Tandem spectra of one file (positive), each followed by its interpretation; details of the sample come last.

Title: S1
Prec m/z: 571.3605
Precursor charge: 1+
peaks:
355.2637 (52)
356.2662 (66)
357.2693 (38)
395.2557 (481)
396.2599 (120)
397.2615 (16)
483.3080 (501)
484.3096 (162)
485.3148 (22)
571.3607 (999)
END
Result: Ion C32H52NaO7+, likely [M+Na]+ of C32H52O7; structure open. Elutes at 3.2 min.
Fragment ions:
- 355.2637 C24H35O2+
- 356.2662 C22H37NaO2+•
- 395.2557 C24H36NaO3+
- 571.3607 C32H52NaO7+ (precursor)
Ranked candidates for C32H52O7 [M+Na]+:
- CCCC(=O)OC1CC2CC(O)CCC2(C)C2CC(OC(=O)CCC)C3(C)C(C(C)CCC(=O)O)CCC3C12 (0.24)
- CCCC(=O)OC1CCC2(C)C(C1)CC(OC(=O)CCC)C1C2CC(O)C2(C)C(C(C)CCC(=O)O)CCC12 (in silico) (0.03)
- none of these (0.73)

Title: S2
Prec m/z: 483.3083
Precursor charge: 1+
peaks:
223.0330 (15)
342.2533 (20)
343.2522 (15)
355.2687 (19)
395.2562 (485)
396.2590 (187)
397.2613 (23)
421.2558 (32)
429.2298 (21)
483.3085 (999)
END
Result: Ion C28H44NaO5+, likely [M+Na]+ of C28H44O5; structure open. Elutes at 3.2 min.

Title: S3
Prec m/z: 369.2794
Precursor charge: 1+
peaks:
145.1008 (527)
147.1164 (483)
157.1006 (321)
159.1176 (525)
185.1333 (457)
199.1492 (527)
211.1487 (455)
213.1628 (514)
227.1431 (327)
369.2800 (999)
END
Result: Ion formula C25H37O2+; adduct and structure open. Elutes at 3.4 min.
Fragment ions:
- 145.1008 C11H13+
- 147.1164 C11H15+
- 157.1006 C12H13+
- 211.1487 C16H19+
- 213.1628 C16H21+
- 227.1431 C16H19O+
- 369.2800 C25H37O2+ (precursor)

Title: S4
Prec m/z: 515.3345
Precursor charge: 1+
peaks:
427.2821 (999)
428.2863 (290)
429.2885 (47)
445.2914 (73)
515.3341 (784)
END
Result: Ion C29H48NaO6+, likely [M+Na]+ of C29H48O6; structure open. Elutes at 3.4 min.
Fragment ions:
- 445.2914 C25H42NaO5+ (C4H6O lost)
- 515.3341 C29H48NaO6+ (precursor)

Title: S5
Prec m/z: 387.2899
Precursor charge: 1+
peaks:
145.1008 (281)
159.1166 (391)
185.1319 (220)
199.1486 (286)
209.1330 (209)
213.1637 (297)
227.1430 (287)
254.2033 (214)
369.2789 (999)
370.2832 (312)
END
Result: Ion formula C25H39O3+; adduct and structure open. Elutes at 3.4 min.
Fragment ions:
- 145.1008 C11H13+
- 159.1166 C12H15+
- 185.1319 C14H17+
- 199.1486 C15H19+
- 209.1330 C16H17+
- 213.1637 C16H21+
- 227.1430 C16H19O+
- 254.2033 C19H26+•
- 369.2789 C25H37O2+ (H2O lost)

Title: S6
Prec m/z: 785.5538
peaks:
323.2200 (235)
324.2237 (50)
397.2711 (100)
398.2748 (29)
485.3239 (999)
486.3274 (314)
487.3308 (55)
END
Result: Not annotated. Elutes at 3.7 min.

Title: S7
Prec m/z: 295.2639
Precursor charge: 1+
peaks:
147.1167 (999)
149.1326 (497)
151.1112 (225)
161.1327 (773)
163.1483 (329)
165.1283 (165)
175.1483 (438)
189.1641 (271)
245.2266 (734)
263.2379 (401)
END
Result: Ion C19H35O2+, likely [M+H]+ of C19H34O2; structure open. Elutes at 4.0 min.
Fragment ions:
- 147.1167 C11H15+
- 149.1326 C11H17+
- 151.1112 C10H15O+
- 161.1327 C12H17+
- 163.1483 C12H19+
- 245.2266 C18H29+ (CH6O2 lost)

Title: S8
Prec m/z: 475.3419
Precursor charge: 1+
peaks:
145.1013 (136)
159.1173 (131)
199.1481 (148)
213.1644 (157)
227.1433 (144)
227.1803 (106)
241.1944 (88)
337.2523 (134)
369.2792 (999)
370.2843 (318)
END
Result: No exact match. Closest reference: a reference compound, COC(=O)CCC(C)C1CC(O)C2C3C(O)CC4CC(O)CCC4(C)C3CCC12C ([M+H-H2O]+ 405.2999), shifted by +70.0419 (+C4H6O). (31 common, 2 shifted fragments) Ion formula C29H47O5+. The link is tentative. Elutes at 4.1 min.
Fragment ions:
- 145.1013 C11H13+
- 159.1173 C12H15+
- 199.1481 C15H19+
- 213.1644 C16H21+
- 227.1433 C16H19O+
- 241.1944 C18H25+
- 369.2792 C25H37O2+

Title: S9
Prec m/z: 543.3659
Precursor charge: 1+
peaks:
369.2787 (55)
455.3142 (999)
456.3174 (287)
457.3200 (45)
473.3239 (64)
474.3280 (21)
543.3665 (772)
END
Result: Ion C31H52NaO6+, likely [M+Na]+ of C31H52O6; structure open. Likely class: Steroids and steroid derivatives. Elutes at 4.1 min.
Fragment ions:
- 369.2787 C25H37O2+
- 543.3665 C31H52NaO6+ (precursor)

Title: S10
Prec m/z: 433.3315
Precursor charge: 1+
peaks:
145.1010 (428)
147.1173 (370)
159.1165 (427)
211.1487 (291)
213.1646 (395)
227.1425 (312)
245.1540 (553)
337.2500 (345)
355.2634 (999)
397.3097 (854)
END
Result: Ion formula C27H45O4+; adduct and structure open. Likely class: Steroids and steroid derivatives. Elutes at 4.1 min.
Fragment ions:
- 145.1010 C11H13+
- 147.1173 C11H15+
- 159.1165 C12H15+
- 211.1487 C16H19+
- 227.1425 C16H19O+
- 245.1540 C16H21O2+
- 355.2634 C24H35O2+ (C3H10O2 lost)
- 397.3097 C27H41O2+ (2 H2O lost)
Ranked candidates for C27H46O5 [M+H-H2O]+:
- CC(C)OC(=O)CCC(C)C1CCC2C3C(O)CC4CC(O)CCC4(C)C3CC(O)C12C (0.39)
- CCCOC(=O)CCC(C)C1CCC2C3C(O)CC4CC(O)CCC4(C)C3CC(O)C12C (0.12)
- CC(C)OC1CC2CC(O)CCC2(C)C2CC(O)C3(C)C(C(C)CCC(=O)O)CCC3C12 (0.04)
- CC(C)OC1CCC2(C)C(C1)CC(O)C1C2CC(O)C2(C)C(C(C)CCC(=O)O)CCC12 (0.04)
- none of these (0.41)

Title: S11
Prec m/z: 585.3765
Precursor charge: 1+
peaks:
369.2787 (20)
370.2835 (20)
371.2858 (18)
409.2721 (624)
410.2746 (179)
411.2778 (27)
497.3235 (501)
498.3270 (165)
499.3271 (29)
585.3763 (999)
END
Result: Ion C33H54NaO7+, likely [M+Na]+ of C33H54O7; structure open. Elutes at 4.2 min.
Fragment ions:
- 409.2721 C25H38NaO3+
- 585.3763 C33H54NaO7+ (precursor)
Ranked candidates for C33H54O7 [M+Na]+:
- CCCC(=O)OC1CCC2(C)C(C1)CC(OC(=O)CCC)C1C2CC(O)C2(C)C(C(C)CCC(=O)OC)CCC12 (in silico) (0.11)
- CCCC(=O)OC1CCC2(C)C(C1)CC(O)C1C2CC(OC(=O)CCC)C2(C)C(C(C)CCC(=O)OC)CCC12 (in silico) (0.06)
- none of these (0.83)

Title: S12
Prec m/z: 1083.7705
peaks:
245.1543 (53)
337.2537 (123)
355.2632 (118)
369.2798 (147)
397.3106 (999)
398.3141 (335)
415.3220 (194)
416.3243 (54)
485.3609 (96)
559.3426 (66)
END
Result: No confident match or formula. Elutes at 4.2 min.

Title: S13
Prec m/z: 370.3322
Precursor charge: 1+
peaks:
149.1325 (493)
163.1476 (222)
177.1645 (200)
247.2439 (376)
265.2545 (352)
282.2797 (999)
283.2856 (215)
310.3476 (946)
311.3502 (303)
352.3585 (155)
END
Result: Ion formula C22H44NO3+; adduct and structure open. Elutes at 4.4 min.
Fragment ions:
- 149.1325 C11H17+
- 163.1476 C12H19+
- 282.2797 C18H36NO+ (C4H8O2 lost)

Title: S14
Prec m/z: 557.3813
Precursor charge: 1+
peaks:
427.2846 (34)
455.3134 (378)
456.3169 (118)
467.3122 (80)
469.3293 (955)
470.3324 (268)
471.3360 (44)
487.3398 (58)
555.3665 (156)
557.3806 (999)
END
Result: Ion C32H54NaO6+, likely [M+Na]+ of C32H54O6; structure open. Elutes at 4.5 min.
Fragment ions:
- 467.3122 C28H44NaO4+ (C4H10O2 lost)
- 557.3806 C32H54NaO6+ (precursor)

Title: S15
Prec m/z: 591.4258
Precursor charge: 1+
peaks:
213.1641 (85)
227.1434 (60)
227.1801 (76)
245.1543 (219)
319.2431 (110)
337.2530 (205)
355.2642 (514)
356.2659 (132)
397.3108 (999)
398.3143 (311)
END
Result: Ion formula C35H59O7+; adduct and structure open. Elutes at 4.8 min.
Fragment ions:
- 213.1641 C16H21+
- 227.1434 C16H19O+
- 227.1801 C17H23+
- 245.1543 C16H21O2+
- 355.2642 C24H35O2+
- 397.3108 C27H41O2+

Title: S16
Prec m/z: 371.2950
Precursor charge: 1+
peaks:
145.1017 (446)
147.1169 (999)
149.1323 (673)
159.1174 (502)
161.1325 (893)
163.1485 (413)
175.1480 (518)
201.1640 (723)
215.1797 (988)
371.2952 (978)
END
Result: Ion formula C25H39O2+; adduct and structure open. Likely class: Steroids and steroid derivatives. Elutes at 4.9 min.
Fragment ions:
- 145.1017 C11H13+
- 147.1169 C11H15+
- 149.1323 C11H17+
- 159.1174 C12H15+
- 161.1325 C12H17+
- 163.1485 C12H19+
- 175.1480 C13H19+
- 201.1640 C15H21+
- 215.1797 C16H23+
- 371.2952 C25H39O2+ (precursor)

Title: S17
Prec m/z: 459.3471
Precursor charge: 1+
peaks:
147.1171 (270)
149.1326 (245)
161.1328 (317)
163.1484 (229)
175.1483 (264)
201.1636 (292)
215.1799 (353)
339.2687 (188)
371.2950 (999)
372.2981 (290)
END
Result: Level 3: related to the [M+H-H2O]+ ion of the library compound, COC(=O)CCC(C)C1CCC2C3C(O)CC4CC(O)CCC4(C)C3CCC12C, with +C4H6O (+70.0419 Da). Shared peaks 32, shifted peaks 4. That gives C29H47O4+. The link is tentative. Elutes at 4.9 min.
Fragment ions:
- 147.1171 C11H15+
- 149.1326 C11H17+
- 161.1328 C12H17+
- 163.1484 C12H19+
- 175.1483 C13H19+
- 201.1636 C15H21+
- 215.1799 C16H23+
- 339.2687 C24H35O+
- 371.2950 C25H39O2+ (C4H8O2 lost)

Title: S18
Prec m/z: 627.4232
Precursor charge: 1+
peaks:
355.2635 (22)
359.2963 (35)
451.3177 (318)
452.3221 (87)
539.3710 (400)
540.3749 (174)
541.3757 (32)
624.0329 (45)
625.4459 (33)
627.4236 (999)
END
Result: Ion C36H60NaO7+, likely [M+Na]+ of C36H60O7; structure open. Elutes at 5.2 min.
Fragment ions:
- 355.2635 C24H35O2+
- 451.3177 C28H44NaO3+
- 627.4236 C36H60NaO7+ (precursor)

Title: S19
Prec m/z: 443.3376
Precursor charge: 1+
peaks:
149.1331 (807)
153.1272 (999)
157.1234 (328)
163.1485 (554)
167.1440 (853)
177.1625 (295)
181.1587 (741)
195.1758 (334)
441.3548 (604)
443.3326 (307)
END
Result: Ion C25H47O6+, likely [M+H]+ of C25H46O6; structure open. Elutes at 5.2 min.
Fragment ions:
- 149.1331 C11H17+
- 153.1272 C10H17O+
- 163.1485 C12H19+
- 177.1625 C13H21+
- 181.1587 C12H21O+
- 443.3326 C25H47O6+ (precursor)

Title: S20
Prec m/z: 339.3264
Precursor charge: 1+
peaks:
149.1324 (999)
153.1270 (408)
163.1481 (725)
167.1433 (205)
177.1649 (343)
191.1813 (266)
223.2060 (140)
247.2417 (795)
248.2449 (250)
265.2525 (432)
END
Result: Ion C22H43O2+, likely [M+H]+ of C22H42O2; structure open. Likely class: Fatty Acyls. Elutes at 5.4 min.
Fragment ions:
- 149.1324 C11H17+
- 153.1270 C10H17O+
- 163.1481 C12H19+
- 167.1433 C11H19O+
- 223.2060 C15H27O+
- 265.2525 C18H33O+ (C4H10O lost)

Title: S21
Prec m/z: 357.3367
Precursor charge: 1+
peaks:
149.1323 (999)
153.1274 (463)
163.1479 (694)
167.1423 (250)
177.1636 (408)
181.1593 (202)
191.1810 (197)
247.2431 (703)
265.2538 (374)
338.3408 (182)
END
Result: Ion C22H45O3+, likely [M+H]+ of C22H44O3; structure open. Elutes at 5.4 min.
Fragment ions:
- 149.1323 C11H17+
- 153.1274 C10H17O+
- 163.1479 C12H19+
- 167.1423 C11H19O+
- 177.1636 C13H21+
- 181.1593 C12H21O+

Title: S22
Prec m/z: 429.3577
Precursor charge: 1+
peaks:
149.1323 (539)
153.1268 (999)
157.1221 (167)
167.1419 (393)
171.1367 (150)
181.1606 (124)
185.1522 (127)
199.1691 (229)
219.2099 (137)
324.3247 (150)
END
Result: Ion formula C25H49O5+; adduct and structure open. Elutes at 5.4 min.
Fragment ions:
- 149.1323 C11H17+
- 153.1268 C10H17O+
- 157.1221 C9H17O2+
- 167.1419 C11H19O+
- 171.1367 C10H19O2+
- 199.1691 C12H23O2+
- 219.2099 C16H27+

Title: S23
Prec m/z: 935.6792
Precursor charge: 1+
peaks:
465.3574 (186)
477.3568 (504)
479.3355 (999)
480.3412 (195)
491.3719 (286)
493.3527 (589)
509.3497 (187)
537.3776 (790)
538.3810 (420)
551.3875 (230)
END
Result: Ion C52H96NaO12+, likely [2M+Na]+ of C26H48O6; structure open. Another ion of the same compound would help confirm this. Elutes at 5.5 min.
Fragment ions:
- 465.3574 C28H49O5+
- 477.3568 C29H49O5+
- 493.3527 C29H49O6+

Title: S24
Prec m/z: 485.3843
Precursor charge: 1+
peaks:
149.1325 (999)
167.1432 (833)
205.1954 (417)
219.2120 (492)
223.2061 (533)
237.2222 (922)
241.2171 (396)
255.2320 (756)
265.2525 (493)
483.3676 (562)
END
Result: Ion C28H53O6+, likely [M+H]+ of C28H52O6; structure open. Elutes at 5.7 min.
Fragment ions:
- 149.1325 C11H17+
- 167.1432 C11H19O+
- 205.1954 C15H25+
- 223.2061 C15H27O+
- 255.2320 C16H31O2+
- 265.2525 C18H33O+

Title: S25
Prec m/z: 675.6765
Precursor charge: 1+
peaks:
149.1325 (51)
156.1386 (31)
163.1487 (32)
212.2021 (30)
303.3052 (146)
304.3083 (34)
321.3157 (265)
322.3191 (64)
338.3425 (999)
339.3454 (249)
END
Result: Ion formula C44H87N2O2+; adduct and structure open. Elutes at 5.8 min.
Fragment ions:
- 149.1325 C11H17+
- 303.3052 C22H39+
- 321.3157 C22H41O+
- 338.3425 C22H44NO+

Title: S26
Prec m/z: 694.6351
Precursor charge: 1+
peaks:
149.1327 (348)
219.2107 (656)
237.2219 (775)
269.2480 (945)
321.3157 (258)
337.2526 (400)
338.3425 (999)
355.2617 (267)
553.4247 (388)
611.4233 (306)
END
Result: Ion formula C43H84NO5+; adduct and structure open. Elutes at 5.8 min.
Fragment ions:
- 149.1327 C11H17+
- 219.2107 C16H27+
- 237.2219 C16H29O+
- 269.2480 C17H33O2+
- 321.3157 C22H41O+
- 337.2526 C24H33O+
- 338.3425 C22H44NO+
- 355.2617 C24H35O2+

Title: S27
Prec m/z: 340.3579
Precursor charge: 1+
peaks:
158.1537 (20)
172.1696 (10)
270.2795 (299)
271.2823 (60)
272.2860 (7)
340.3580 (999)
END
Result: Ion formula C22H46NO+; adduct and structure open. Elutes at 5.8 min.
Fragment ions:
- 158.1537 C9H20NO+
- 270.2795 C17H36NO+ (C5H10 lost)
- 340.3580 C22H46NO+ (precursor)

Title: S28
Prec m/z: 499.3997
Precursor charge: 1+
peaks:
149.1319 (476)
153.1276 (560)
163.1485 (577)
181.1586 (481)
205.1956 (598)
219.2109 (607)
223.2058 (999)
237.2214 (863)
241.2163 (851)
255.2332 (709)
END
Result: Ion C29H55O6+, likely [M+H]+ of C29H54O6; structure open. Elutes at 5.9 min.
Fragment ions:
- 149.1319 C11H17+
- 153.1276 C10H17O+
- 163.1485 C12H19+
- 181.1586 C12H21O+
- 205.1956 C15H25+
- 219.2109 C16H27+
- 223.2058 C15H27O+
- 237.2214 C16H29O+
- 241.2163 C15H29O2+

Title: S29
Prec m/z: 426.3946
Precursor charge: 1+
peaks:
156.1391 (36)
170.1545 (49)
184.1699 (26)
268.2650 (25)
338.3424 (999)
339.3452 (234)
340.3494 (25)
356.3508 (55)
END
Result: Ion formula C26H52NO3+; adduct and structure open. Elutes at 5.9 min.
Fragment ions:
- 170.1545 C10H20NO+
- 338.3424 C22H44NO+ (C4H8O2 lost)
- 356.3508 C22H46NO2+ (C4H6O lost)

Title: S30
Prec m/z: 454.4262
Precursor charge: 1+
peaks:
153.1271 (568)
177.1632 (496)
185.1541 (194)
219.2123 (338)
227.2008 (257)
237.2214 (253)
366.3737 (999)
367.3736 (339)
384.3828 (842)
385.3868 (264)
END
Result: Ion formula C28H56NO3+; adduct and structure open. Elutes at 6.3 min.
Fragment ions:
- 153.1271 C10H17O+
- 177.1632 C13H21+
- 185.1541 C11H21O2+
- 227.2008 C14H27O2+
- 237.2214 C16H29O+
- 366.3737 C24H48NO+ (C4H8O2 lost)
- 384.3828 C24H50NO2+ (C4H6O lost)
Ranked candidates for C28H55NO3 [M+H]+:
- [6-(octadecylamino)-6-oxohexyl] butanoate, CCCCCCCCCCCCCCCCCCNC(=O)CCCCCOC(=O)CCC (0.14)
- none of these (0.86)

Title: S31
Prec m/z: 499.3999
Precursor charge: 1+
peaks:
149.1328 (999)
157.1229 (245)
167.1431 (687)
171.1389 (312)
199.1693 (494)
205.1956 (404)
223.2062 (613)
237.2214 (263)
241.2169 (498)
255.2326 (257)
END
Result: Ion C29H55O6+, likely [M+H]+ of C29H54O6; structure open. Elutes at 6.4 min.
Fragment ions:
- 149.1328 C11H17+
- 157.1229 C9H17O2+
- 167.1431 C11H19O+
- 199.1693 C12H23O2+
- 205.1956 C15H25+
- 223.2062 C15H27O+
- 237.2214 C16H29O+
- 241.2169 C15H29O2+

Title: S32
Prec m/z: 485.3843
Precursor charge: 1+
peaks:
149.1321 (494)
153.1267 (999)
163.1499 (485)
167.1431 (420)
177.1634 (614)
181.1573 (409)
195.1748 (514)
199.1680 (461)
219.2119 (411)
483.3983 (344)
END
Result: Ion formula C28H53O6+; adduct and structure open. Elutes at 6.5 min.
Fragment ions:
- 149.1321 C11H17+
- 153.1267 C10H17O+
- 167.1431 C11H19O+
- 177.1634 C13H21+
- 195.1748 C13H23O+
- 199.1680 C12H23O2+

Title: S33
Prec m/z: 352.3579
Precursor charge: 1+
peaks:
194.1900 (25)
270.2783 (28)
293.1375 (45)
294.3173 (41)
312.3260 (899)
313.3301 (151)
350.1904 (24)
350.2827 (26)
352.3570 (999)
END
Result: Ion formula C23H46NO+; adduct and structure open. Elutes at 6.5 min.
Fragment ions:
- 312.3260 C20H42NO+ (C3H4 lost)
- 352.3570 C23H46NO+ (precursor)

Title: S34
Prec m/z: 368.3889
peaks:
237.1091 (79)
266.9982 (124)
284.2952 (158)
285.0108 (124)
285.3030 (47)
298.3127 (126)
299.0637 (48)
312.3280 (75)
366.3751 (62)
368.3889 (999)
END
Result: No confident match or formula. Elutes at 6.5 min.

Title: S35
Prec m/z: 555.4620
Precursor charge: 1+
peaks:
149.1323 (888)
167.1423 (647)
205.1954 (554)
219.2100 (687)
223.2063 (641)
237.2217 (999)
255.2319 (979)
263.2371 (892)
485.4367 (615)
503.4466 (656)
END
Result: Ion C33H63O6+, likely [M+H]+ of C33H62O6; structure open. Likely class: Fatty Acyls. Elutes at 6.8 min.
Fragment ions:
- 149.1323 C11H17+
- 167.1423 C11H19O+
- 205.1954 C15H25+
- 219.2100 C16H27+
- 223.2063 C15H27O+
- 237.2217 C16H29O+
- 255.2319 C16H31O2+
- 263.2371 C18H31O+

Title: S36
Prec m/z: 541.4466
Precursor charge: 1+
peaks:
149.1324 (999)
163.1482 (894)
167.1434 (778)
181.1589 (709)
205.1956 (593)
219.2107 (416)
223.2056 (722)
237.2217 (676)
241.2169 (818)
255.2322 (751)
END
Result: Ion formula C32H61O6+; adduct and structure open. Elutes at 7.0 min.
Fragment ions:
- 149.1324 C11H17+
- 163.1482 C12H19+
- 167.1434 C11H19O+
- 181.1589 C12H21O+
- 205.1956 C15H25+
- 219.2107 C16H27+
- 223.2056 C15H27O+
- 237.2217 C16H29O+
- 255.2322 C16H31O2+

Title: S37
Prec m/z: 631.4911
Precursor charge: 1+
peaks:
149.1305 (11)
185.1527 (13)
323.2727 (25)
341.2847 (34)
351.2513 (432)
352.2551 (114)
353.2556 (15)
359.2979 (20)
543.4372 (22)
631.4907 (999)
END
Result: Ion formula C37H68NaO6+; adduct and structure open. Another ion of the same compound would help confirm this. Elutes at 7.0 min.
Fragment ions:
- 323.2727 C24H35+
- 341.2847 C24H37O+
- 631.4907 C37H68NaO6+ (precursor)

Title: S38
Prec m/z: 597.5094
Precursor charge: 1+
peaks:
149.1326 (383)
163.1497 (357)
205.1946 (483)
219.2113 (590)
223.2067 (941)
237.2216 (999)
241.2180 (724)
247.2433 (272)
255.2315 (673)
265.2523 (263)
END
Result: Ion C36H69O6+, likely [M+H]+ of C36H68O6; structure open. Elutes at 7.7 min.
Fragment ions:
- 149.1326 C11H17+
- 205.1946 C15H25+
- 219.2113 C16H27+
- 237.2216 C16H29O+
- 255.2315 C16H31O2+
- 265.2523 C18H33O+

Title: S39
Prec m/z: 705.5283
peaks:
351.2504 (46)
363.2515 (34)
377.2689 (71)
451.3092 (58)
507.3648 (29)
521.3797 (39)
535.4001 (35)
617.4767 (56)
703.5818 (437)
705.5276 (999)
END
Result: Not annotated. Elutes at 7.7 min.

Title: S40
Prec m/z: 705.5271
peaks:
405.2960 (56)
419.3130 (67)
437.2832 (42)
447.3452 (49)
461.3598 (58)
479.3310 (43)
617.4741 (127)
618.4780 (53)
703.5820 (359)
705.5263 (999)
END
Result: Not annotated. Elutes at 8.1 min.

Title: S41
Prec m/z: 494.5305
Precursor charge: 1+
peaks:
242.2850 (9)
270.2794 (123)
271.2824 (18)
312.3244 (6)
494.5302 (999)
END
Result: Ion C33H68NO+, likely [M+H]+ of C33H67NO; structure open. Elutes at 9.6 min.
Fragment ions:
- 270.2794 C17H36NO+
- 312.3244 C20H42NO+
- 494.5302 C33H68NO+ (precursor)
Ranked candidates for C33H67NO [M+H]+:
- CCCCCCCCCCCCCCCCNC(=O)CCCCCCCCCCCCCCCC (in silico) (0.18)
- none of these (0.82)

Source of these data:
MS platform: maXis
Preparation in this study: Chemically synthesized acyl ester mixtures; LC-MS/MS on Bruker maXis HD Q-ToF, Kinetex polar C18 column, water/acetonitrile with 0.1% formic acid gradient, positive mode.
Method: LC-MS/MS, maXis Q-ToF, positive mode
Material: synthetic acyl ester mixture with fatty acid C4:0
Run type: standard
Dataset: Synthetic mixtures of acyl esters
